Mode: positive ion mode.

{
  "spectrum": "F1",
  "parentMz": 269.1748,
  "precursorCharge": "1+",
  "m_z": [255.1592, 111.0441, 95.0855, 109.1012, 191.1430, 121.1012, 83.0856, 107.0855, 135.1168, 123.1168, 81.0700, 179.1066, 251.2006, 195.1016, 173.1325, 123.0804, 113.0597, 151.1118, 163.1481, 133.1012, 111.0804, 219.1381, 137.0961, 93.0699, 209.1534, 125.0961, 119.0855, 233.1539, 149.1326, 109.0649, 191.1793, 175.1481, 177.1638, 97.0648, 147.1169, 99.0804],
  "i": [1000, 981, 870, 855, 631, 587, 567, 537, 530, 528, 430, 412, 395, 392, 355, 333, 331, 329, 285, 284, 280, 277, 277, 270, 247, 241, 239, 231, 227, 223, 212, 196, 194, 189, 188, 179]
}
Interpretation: Ion formula C15H25O4+; adduct and structure open. Confidence 1.00. Elutes at 9.5 min.

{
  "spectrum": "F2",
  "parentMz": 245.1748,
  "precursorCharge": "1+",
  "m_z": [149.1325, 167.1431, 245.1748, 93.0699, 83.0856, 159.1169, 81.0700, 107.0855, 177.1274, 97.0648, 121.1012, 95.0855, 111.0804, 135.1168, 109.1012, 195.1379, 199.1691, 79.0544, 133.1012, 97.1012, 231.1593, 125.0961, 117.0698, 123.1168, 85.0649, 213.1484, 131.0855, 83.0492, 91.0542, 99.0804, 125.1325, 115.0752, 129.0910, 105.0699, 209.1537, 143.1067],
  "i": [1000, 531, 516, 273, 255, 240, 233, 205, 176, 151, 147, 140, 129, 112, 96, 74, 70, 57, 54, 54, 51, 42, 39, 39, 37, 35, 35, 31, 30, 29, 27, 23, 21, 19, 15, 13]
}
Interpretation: Likely formula C13H24O4 ([M+H]+, ion C13H25O4+). Confidence 0.98. Elutes at 9.6 min.
Candidates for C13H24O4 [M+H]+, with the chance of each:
  12-methoxy-12-oxododecanoic acid, COC(=O)CCCCCCCCCCC(=O)O, p=0.10
  Brassylic acid, O=C(O)CCCCCCCCCCCC(=O)O, p=0.03
  not listed, p=0.87

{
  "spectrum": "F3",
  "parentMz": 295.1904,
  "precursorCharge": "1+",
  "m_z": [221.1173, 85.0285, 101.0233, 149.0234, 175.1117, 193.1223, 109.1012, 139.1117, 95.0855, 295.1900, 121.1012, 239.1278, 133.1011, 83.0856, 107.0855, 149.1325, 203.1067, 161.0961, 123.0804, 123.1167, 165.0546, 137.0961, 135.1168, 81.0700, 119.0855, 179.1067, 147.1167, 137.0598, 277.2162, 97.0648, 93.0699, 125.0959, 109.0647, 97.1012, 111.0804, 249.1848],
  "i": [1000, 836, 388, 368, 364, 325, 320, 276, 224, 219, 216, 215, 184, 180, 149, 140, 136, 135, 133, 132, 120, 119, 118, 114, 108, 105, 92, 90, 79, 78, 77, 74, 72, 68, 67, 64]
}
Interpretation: Likely formula C17H26O4 ([M+H]+, ion C17H27O4+). Confidence 0.83. Elutes at 9.6 min.

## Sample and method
Source given for the study: environmental samples
Acquired on: Q Exactive
Study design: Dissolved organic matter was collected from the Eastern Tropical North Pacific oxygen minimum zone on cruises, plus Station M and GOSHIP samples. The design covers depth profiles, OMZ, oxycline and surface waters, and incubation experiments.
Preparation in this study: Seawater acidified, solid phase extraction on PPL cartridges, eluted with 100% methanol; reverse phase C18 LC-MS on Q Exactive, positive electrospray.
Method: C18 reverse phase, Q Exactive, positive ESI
Extract: solid phase extraction (PPL), methanol
Material: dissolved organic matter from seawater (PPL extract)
Project: Lab ETNP 2017 and 2018
MassIVE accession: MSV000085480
